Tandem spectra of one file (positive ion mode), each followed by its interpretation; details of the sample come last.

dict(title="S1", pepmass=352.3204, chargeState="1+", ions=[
    (81.0699,20,"C6H9+"),
    (95.0854,30,"C7H11+"),
    (109.1009,22,"C8H13+"),
    (123.1155,11,"C9H15+"),
    (128.1445,9),
    (137.1326,12,"C10H17+"),
    (142.1590,49,"C9H20N+"),
    (163.1467,10,"C12H19+"),
    (175.1466,10,"C13H19+"),
    (210.1851,43,"C13H24NO+"),
    (212.1985,17),
    (224.2018,30),
    (226.1801,11,"C13H24NO2+"),
    (317.2839,16,"C22H37O+"),
    (334.3066,14),
    (335.2934,100,"C22H39O2+"),
    (336.2950,15),
    (352.3178,35,"precursor")
])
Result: Ion formula C22H42NO2+; adduct and structure open. Retention 539 s.

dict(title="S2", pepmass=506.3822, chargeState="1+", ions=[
    (81.0696,45,"C6H9+"),
    (93.0687,44,"C7H9+"),
    (105.0699,47,"C8H9+"),
    (107.0852,75,"C8H11+"),
    (109.1008,38,"C8H13+"),
    (119.0839,39),
    (121.1032,57),
    (125.0955,66,"C8H13O+"),
    (133.0988,36),
    (135.1163,40,"C10H15+"),
    (145.1007,100,"C11H13+"),
    (147.1182,91),
    (149.1325,34,"C11H17+"),
    (159.1194,49),
    (171.1164,46,"C13H15+"),
    (187.1460,46),
    (201.1637,37,"C15H21+"),
    (203.1790,35,"C15H23+")
])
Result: Ion formula C30H52NO5+; adduct and structure open. Retention 544 s.

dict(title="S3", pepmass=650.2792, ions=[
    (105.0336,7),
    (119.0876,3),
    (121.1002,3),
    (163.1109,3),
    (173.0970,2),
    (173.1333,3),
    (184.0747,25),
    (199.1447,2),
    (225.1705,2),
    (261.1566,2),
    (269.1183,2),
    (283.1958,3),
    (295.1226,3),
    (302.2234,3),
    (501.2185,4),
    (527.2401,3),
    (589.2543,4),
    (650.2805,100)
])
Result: No annotation. Retention 551 s.

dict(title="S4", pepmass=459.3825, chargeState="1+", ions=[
    (109.1019,7),
    (135.1188,8),
    (149.1327,13,"C11H17+"),
    (167.1441,7),
    (177.1640,7,"C13H21+"),
    (201.1623,16,"C15H21+"),
    (203.1799,19,"C15H23+"),
    (227.1750,10),
    (233.1913,18),
    (251.2001,13,"C16H27O2+"),
    (405.3477,10,"C30H45+"),
    (423.3584,92,"C30H47O+"),
    (424.3611,19),
    (425.3347,7),
    (441.3700,76,"C30H49O2+"),
    (442.3733,14),
    (443.3500,100,"C29H47O3+"),
    (459.3798,44,"precursor")
])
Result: Ion formula C30H51O3+; adduct and structure open. Retention 568 s.

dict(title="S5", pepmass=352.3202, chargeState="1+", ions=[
    (81.0716,5),
    (83.0841,8),
    (95.0858,11,"C7H11+"),
    (109.1016,15,"C8H13+"),
    (121.1026,4),
    (123.1195,8),
    (135.1153,5,"C10H15+"),
    (137.1315,6,"C10H17+"),
    (145.1022,4),
    (153.1233,5),
    (161.1305,6),
    (187.1491,4),
    (307.2964,12,"C21H39O+"),
    (317.2819,11,"C22H37O+"),
    (335.2922,100,"C22H39O2+"),
    (336.2917,14),
    (336.3242,4),
    (352.3181,39,"precursor")
])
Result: Ion formula C22H42NO2+; adduct and structure open. Retention 569 s.

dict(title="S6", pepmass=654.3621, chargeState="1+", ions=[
    (107.0493,26,"C7H7O+"),
    (149.0954,30,"C10H13O+"),
    (189.0898,8,"C12H13O2+"),
    (227.1037,12),
    (237.1602,8),
    (247.1463,8,"C19H19+"),
    (265.1562,39,"C19H21O+"),
    (269.1151,9,"C17H17O3+"),
    (275.1414,12,"C20H19O+"),
    (283.1682,17,"C19H23O2+"),
    (293.1520,62,"C20H21O2+"),
    (294.1568,7),
    (311.1637,100,"C20H23O3+"),
    (312.1659,7),
    (353.1669,7),
    (371.1812,7),
    (537.2836,40,"C32H41O7+"),
    (577.3158,9,"C35H45O7+")
])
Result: C37H52NO9+; most likely C37H48O9 as [M+NH4]+. No structure assigned. Retention 570 s.

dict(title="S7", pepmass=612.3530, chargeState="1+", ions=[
    (107.0489,30,"C7H7O+"),
    (149.0963,19,"C10H13O+"),
    (161.0956,17,"C11H13O+"),
    (189.0909,10,"C12H13O2+"),
    (207.1052,12),
    (223.1104,9,"C16H15O+"),
    (227.1059,10,"C15H15O2+"),
    (237.1635,10,"C18H21+"),
    (247.1470,12,"C19H19+"),
    (265.1566,30,"C19H21O+"),
    (275.1371,18),
    (283.1674,22,"C19H23O2+"),
    (293.1531,52,"C20H21O2+"),
    (311.1629,100,"C20H23O3+"),
    (312.1659,12),
    (329.1710,22),
    (477.2609,11,"C30H37O5+"),
    (577.3110,15,"C35H45O7+")
])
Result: C35H50NO8+; most likely C35H46O8 as [M+NH4]+. No structure assigned. Retention 572 s.

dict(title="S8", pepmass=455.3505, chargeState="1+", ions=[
    (133.0996,4),
    (161.1320,4,"C12H17+"),
    (175.1497,4),
    (177.1668,3),
    (179.1401,4),
    (187.1485,5,"C14H19+"),
    (189.1626,6,"C14H21+"),
    (203.1411,4,"C14H19O+"),
    (205.1594,4),
    (213.1655,4),
    (231.1749,5,"C16H23O+"),
    (233.1831,3),
    (379.2998,3,"C27H39O+"),
    (397.3120,4),
    (419.3261,4),
    (437.3390,32,"C30H45O2+"),
    (438.3383,5),
    (455.3512,100,"precursor")
])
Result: Ion formula C30H47O3+; adduct and structure open. Retention 585 s.
Chance of each structure for C30H46O3 [M+H]+: 0.04 CC1(C)CCC23CCC4(C)C(=CCC5C6(C)CCC(O)C(C)(C)C6CCC54C)C2C1OC3=O; 0.04 Abruslactone A, CC12CC(OC1=O)C1(C)CCC3(C)C(=CCC4C5(C)CCC(O)C(C)(C)C5CCC43C)C1C2; 0.04 Ganoderic Acid Y, CC(=CCCC(C)C1CCC2(C)C3=CCC4C(C)(CCC(O)C4(C)C)C3=CCC12C)C(=O)O; 0.88 none of these

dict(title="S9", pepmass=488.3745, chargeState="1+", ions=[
    (109.1021,14),
    (119.0861,11,"C9H11+"),
    (121.0991,8),
    (137.1336,8),
    (149.1328,9,"C11H17+"),
    (159.1142,12),
    (161.1305,8),
    (175.1455,11),
    (201.1676,8),
    (215.1795,9,"C16H23+"),
    (319.2262,18,"C20H31O3+"),
    (435.3231,9,"C30H43O2+"),
    (437.3453,10),
    (453.3365,98,"C30H45O3+"),
    (454.3365,19),
    (471.3437,100,"C30H47O4+"),
    (472.3492,17),
    (488.3787,26)
])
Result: C30H50NO4+; most likely C30H46O4 as [M+NH4]+. No structure assigned. Retention 608 s.

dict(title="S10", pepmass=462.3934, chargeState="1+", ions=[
    (95.0858,11,"C7H11+"),
    (107.0483,36,"C7H7O+"),
    (121.1012,11),
    (123.1165,10,"C9H15+"),
    (149.0960,76,"C10H13O+"),
    (150.0995,27),
    (191.1768,10),
    (192.1808,9),
    (235.2031,10),
    (301.2536,10),
    (409.3399,32),
    (426.3754,19),
    (427.3555,74,"C29H47O2+"),
    (428.3640,23,"C29H48O2+•"),
    (444.3902,24),
    (445.3649,100,"C29H49O3+"),
    (445.4078,11),
    (446.3716,20,"C29H50O3+•")
])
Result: Ion formula C29H52NO3+; adduct and structure open. Retention 610 s.

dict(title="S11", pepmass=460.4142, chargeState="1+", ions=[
    (149.0961,9,"C10H13O+"),
    (163.1504,5),
    (175.1483,4),
    (177.1641,6,"C13H21+"),
    (191.1789,47,"C14H23+"),
    (203.1777,8,"C15H23+"),
    (217.1944,21,"C16H25+"),
    (221.1910,7),
    (235.2055,37,"C16H27O+"),
    (236.2081,4),
    (395.3666,6,"C29H47+"),
    (407.3632,4,"C30H47+"),
    (413.3754,15,"C29H49O+"),
    (425.3773,79,"C30H49O+"),
    (426.3821,15),
    (443.3880,100,"C30H51O2+"),
    (444.3905,24),
    (460.4134,6,"precursor")
])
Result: Ion formula C30H54NO2+; adduct and structure open. Retention 615 s.

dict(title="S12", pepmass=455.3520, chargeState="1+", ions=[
    (109.1006,8,"C8H13+"),
    (121.1021,8),
    (135.1171,6,"C10H15+"),
    (147.1168,8,"C11H15+"),
    (149.1326,9,"C11H17+"),
    (159.1168,7,"C12H15+"),
    (161.1326,14,"C12H17+"),
    (173.1336,7),
    (175.1486,16,"C13H19+"),
    (189.1633,6,"C14H21+"),
    (195.1379,9,"C12H19O2+"),
    (201.1665,6),
    (203.1797,10,"C15H23+"),
    (205.1621,6),
    (397.3074,33,"C27H41O2+"),
    (398.3104,7),
    (437.3376,17,"C30H45O2+"),
    (455.3514,100,"precursor")
])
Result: Ion formula C30H47O3+; adduct and structure open. Retention 629 s.

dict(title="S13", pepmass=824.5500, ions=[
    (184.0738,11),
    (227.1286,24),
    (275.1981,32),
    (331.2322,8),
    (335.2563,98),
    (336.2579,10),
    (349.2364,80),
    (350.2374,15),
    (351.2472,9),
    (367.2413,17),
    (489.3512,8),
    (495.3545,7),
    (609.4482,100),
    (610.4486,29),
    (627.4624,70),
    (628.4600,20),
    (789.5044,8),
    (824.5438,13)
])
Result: No annotation. Retention 630 s.

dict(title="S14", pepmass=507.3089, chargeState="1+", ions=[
    (93.0697,10,"C7H9+"),
    (107.0494,27,"C7H7O+"),
    (107.0852,17,"C8H11+"),
    (149.1326,12,"C11H17+"),
    (161.1329,12,"C12H17+"),
    (177.1268,91,"C12H17O+"),
    (209.1312,10,"C16H17+"),
    (239.1802,11),
    (253.1228,18,"C17H17O2+"),
    (267.1721,28,"C19H23O+"),
    (277.1540,13),
    (285.1828,12,"C19H25O2+"),
    (295.1672,100,"C20H23O2+"),
    (296.1703,17),
    (313.1777,78,"C20H25O3+"),
    (314.1760,10),
    (489.3014,26,"C32H41O4+"),
    (507.3111,12,"precursor")
])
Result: Ion formula C32H43O5+; adduct and structure open. Retention 631 s.

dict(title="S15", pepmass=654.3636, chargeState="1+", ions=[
    (83.0487,16,"C5H7O+"),
    (107.0493,44,"C7H7O+"),
    (149.0957,37,"C10H13O+"),
    (197.0947,13,"C14H13O+"),
    (209.0965,11,"C15H13O+"),
    (227.1052,11,"C15H15O2+"),
    (237.1620,12,"C18H21+"),
    (247.1459,11,"C19H19+"),
    (265.1575,39,"C19H21O+"),
    (275.1436,14,"C20H19O+"),
    (283.1672,17,"C19H23O2+"),
    (293.1530,100,"C20H21O2+"),
    (294.1551,11),
    (311.1630,77,"C20H23O3+"),
    (353.1749,18,"C22H25O4+"),
    (393.2026,16,"C25H29O4+"),
    (577.3164,16,"C35H45O7+"),
    (619.3295,14)
])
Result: C37H52NO9+; most likely C37H48O9 as [M+NH4]+. No structure assigned. Likely class: Prenol lipids. Retention 633 s.

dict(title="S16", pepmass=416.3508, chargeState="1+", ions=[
    (119.0876,17),
    (135.1169,28,"C10H15+"),
    (147.1153,31,"C11H15+"),
    (149.1314,18,"C11H17+"),
    (159.1174,27),
    (161.1347,31),
    (163.1480,34,"C12H19+"),
    (173.1311,19,"C13H17+"),
    (175.1482,32,"C13H19+"),
    (177.1297,19),
    (189.1649,32),
    (203.1785,18,"C15H23+"),
    (297.2595,53),
    (315.2690,25,"C22H35O+"),
    (363.3020,39,"C27H39+"),
    (381.3125,100,"C27H41O+"),
    (382.3145,21),
    (399.3265,46,"C27H43O2+")
])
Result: C27H46NO2+; most likely C27H42O2 as [M+NH4]+. No structure assigned. Retention 640 s.

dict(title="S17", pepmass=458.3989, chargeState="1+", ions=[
    (95.0852,7,"C7H11+"),
    (109.1012,11,"C8H13+"),
    (121.0988,7),
    (133.1002,7),
    (149.1325,8,"C11H17+"),
    (177.1629,62,"C13H21+"),
    (189.1625,25,"C14H21+"),
    (191.1787,13,"C14H23+"),
    (201.1629,13,"C15H21+"),
    (203.1793,20,"C15H23+"),
    (217.1951,12,"C16H25+"),
    (219.1722,11,"C15H23O+"),
    (405.3495,12,"C30H45+"),
    (411.3590,14,"C29H47O+"),
    (423.3603,100,"C30H47O+"),
    (424.3632,23),
    (441.3717,92,"C30H49O2+"),
    (442.3737,22)
])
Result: Ion formula C30H52NO2+; adduct and structure open. Retention 661 s.

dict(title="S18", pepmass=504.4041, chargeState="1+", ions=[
    (121.1004,16),
    (123.1154,17,"C9H15+"),
    (163.1466,16,"C12H19+"),
    (219.2090,30,"C16H27+"),
    (221.1528,12,"C14H21O2+"),
    (233.2228,14),
    (317.2429,14),
    (423.3619,21,"C30H47O+"),
    (441.3699,80,"C30H49O2+"),
    (442.3732,18),
    (451.3565,13,"C31H47O2+"),
    (459.3806,100,"C30H51O3+"),
    (460.3865,12),
    (469.3639,63,"C31H49O3+"),
    (470.3660,13),
    (481.3625,12),
    (487.3751,34,"C31H51O4+"),
    (504.4026,17,"precursor")
])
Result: Ion formula C31H54NO4+; adduct and structure open. Retention 663 s.

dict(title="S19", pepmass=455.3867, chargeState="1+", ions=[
    (95.0872,7),
    (109.1006,9,"C8H13+"),
    (121.1016,17),
    (123.1195,9),
    (145.1014,7,"C11H13+"),
    (149.1315,7,"C11H17+"),
    (161.1315,10,"C12H17+"),
    (163.1485,9,"C12H19+"),
    (173.1297,9),
    (175.1492,14),
    (191.1438,8),
    (205.1604,23),
    (317.2829,6,"C22H37O+"),
    (409.3431,13,"C29H45O+"),
    (427.3932,9,"C30H51O+"),
    (437.3771,42,"C31H49O+"),
    (438.3799,8),
    (455.3872,100,"precursor")
])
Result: Ion formula C31H51O2+; adduct and structure open. Retention 671 s.

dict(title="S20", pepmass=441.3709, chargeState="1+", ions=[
    (95.0881,14),
    (107.0850,13,"C8H11+"),
    (109.1011,19,"C8H13+"),
    (119.0872,13),
    (123.1164,15,"C9H15+"),
    (135.1185,20),
    (161.1331,14),
    (177.1634,25,"C13H21+"),
    (189.1638,18,"C14H21+"),
    (191.1794,44,"C14H23+"),
    (203.1781,16,"C15H23+"),
    (207.1729,18,"C14H23O+"),
    (217.1945,19,"C16H25+"),
    (233.1870,13),
    (407.3689,19),
    (423.3604,56,"C30H47O+"),
    (425.3775,36),
    (441.3696,100,"precursor")
])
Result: Ion formula C30H49O2+; adduct and structure open. Retention 678 s.

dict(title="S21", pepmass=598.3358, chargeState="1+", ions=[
    (107.0494,10,"C7H7O+"),
    (121.1011,7),
    (149.0953,16,"C10H13O+"),
    (225.1243,8),
    (227.1047,9,"C15H15O2+"),
    (237.1266,10,"C17H17O+"),
    (239.1073,8,"C16H15O2+"),
    (239.1762,8),
    (249.1640,14,"C19H21+"),
    (253.1262,9,"C10H21O7+"),
    (267.1719,39,"C19H23O+"),
    (277.1575,30,"C20H21O+"),
    (278.1572,6,"C12H24NO6+"),
    (295.1673,100,"C20H23O2+"),
    (296.1696,11),
    (313.1778,32,"C20H25O3+"),
    (337.1749,14),
    (355.1922,15)
])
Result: C34H48NO8+; most likely C34H44O8 as [M+NH4]+. No structure assigned. Retention 679 s.

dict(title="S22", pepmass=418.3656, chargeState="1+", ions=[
    (95.0859,5,"C7H11+"),
    (109.1034,6),
    (121.1007,10),
    (127.1096,6),
    (147.1173,8,"C11H15+"),
    (149.1344,8),
    (151.1139,7),
    (161.1315,15,"C12H17+"),
    (163.1469,9,"C12H19+"),
    (175.1497,15),
    (191.1803,17),
    (255.2105,9),
    (271.2053,19),
    (365.3190,32,"C27H41+"),
    (383.3275,100,"C27H43O+"),
    (384.3333,27),
    (401.3070,7),
    (401.3389,9,"C27H45O2+")
])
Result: C27H48NO2+; most likely C27H44O2 as [M+NH4]+. No structure assigned. Retention 682 s.

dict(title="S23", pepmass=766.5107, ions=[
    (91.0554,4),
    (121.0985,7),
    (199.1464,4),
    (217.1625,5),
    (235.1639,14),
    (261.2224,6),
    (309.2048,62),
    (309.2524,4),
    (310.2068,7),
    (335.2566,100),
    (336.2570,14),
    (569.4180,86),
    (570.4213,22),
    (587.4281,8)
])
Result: No annotation. Retention 696 s.

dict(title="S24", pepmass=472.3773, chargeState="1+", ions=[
    (95.0837,16),
    (163.1486,13),
    (191.1780,21,"C14H23+"),
    (195.1367,14,"C12H19O2+"),
    (203.1782,22,"C15H23+"),
    (243.1734,27,"C17H23O+"),
    (351.2635,13),
    (411.3647,13),
    (421.3405,19),
    (423.3655,19),
    (426.3749,23),
    (427.3549,46,"C29H47O2+"),
    (437.3389,46,"C30H45O2+"),
    (438.3405,13),
    (454.3654,53,"C30H48NO2+"),
    (455.3495,100,"C30H47O3+"),
    (456.3537,16),
    (472.3795,59,"precursor")
])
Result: Ion formula C30H50NO3+; adduct and structure open. Retention 707 s.

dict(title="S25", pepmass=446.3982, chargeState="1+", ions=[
    (137.1321,3),
    (191.1790,11,"C14H23+"),
    (203.1788,9,"C15H23+"),
    (207.1744,3),
    (221.1883,4,"C15H25O+"),
    (393.3511,3),
    (411.3616,41,"C29H47O+"),
    (412.3655,11),
    (429.3728,100,"C29H49O2+"),
    (430.3748,23),
    (446.3971,3,"precursor")
])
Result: Ion formula C29H52NO2+; adduct and structure open. Retention 708 s.

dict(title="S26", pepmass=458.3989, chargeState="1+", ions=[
    (95.0862,9,"C7H11+"),
    (109.1015,9,"C8H13+"),
    (163.1476,21,"C12H19+"),
    (175.1487,10),
    (177.1638,18,"C13H21+"),
    (191.1803,10),
    (203.1790,36,"C15H23+"),
    (215.1804,11),
    (217.1943,10,"C16H25+"),
    (221.1890,28,"C15H25O+"),
    (233.1877,14,"C16H25O+"),
    (247.2040,12,"C17H27O+"),
    (405.3508,12,"C30H45+"),
    (411.3596,9,"C29H47O+"),
    (423.3615,89,"C30H47O+"),
    (424.3651,18),
    (441.3719,100,"C30H49O2+"),
    (442.3755,20)
])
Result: Ion formula C30H52NO2+; adduct and structure open. Retention 720 s.

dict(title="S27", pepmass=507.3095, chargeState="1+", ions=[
    (107.0499,11),
    (177.1259,48,"C12H17O+"),
    (213.1271,7,"C15H17O+"),
    (225.1245,7),
    (237.1257,8,"C17H17O+"),
    (249.1608,6),
    (253.1206,9,"C17H17O2+"),
    (255.1361,15,"C17H19O2+"),
    (267.1717,30,"C19H23O+"),
    (277.1588,10,"C20H21O+"),
    (283.1652,11),
    (285.1827,16,"C19H25O2+"),
    (295.1681,87,"C20H23O2+"),
    (296.1703,9),
    (313.1790,100,"C20H25O3+"),
    (314.1821,9),
    (489.2985,8,"C32H41O4+"),
    (507.3101,7,"precursor")
])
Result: Ion formula C32H43O5+; adduct and structure open. Retention 722 s.

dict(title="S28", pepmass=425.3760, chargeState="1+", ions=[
    (107.0839,8),
    (109.1007,17,"C8H13+"),
    (123.1171,8,"C9H15+"),
    (137.1331,16),
    (147.1171,10,"C11H15+"),
    (175.1522,15),
    (179.1429,16,"C12H19O+"),
    (189.1636,12,"C14H21+"),
    (191.1457,12),
    (191.1761,13),
    (203.1796,21,"C15H23+"),
    (217.1931,16,"C16H25+"),
    (229.1961,9),
    (247.2048,14,"C17H27O+"),
    (269.2225,13),
    (287.2393,34),
    (407.3637,45,"C30H47+"),
    (425.3751,100,"precursor")
])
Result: Ion formula C30H49O+; adduct and structure open. Retention 724 s.

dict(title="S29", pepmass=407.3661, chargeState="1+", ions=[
    (95.0838,9),
    (109.1005,24,"C8H13+"),
    (123.1157,10,"C9H15+"),
    (135.1167,8,"C10H15+"),
    (137.1326,7,"C10H17+"),
    (147.1159,10,"C11H15+"),
    (161.1316,12,"C12H17+"),
    (163.1486,14,"C12H19+"),
    (175.1463,17),
    (177.1642,12,"C13H21+"),
    (187.1450,10),
    (189.1643,16,"C14H21+"),
    (191.1813,10),
    (215.1799,7,"C16H23+"),
    (217.1937,17,"C16H25+"),
    (229.1933,11,"C17H25+"),
    (351.3016,7,"C26H39+"),
    (407.3651,100,"precursor")
])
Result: Ion formula C30H47+; adduct and structure open. Retention 756 s.
Chance of each structure for C30H50O2 [M+H-2H2O]+: 0.13 Betulin, C=C(C)C1CCC2(CO)CCC3(C)C(CCC4C5(C)CCC(O)C(C)(C)C5CCC43C)C12; 0.87 none of these

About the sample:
Source given for the study: eudicotyledons
Instrument: Maxis II q-TOF
Preparation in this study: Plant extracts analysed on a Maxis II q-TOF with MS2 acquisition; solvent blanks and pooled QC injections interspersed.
Project: Various plant parts
Tags: Euphorbia, LC-MS
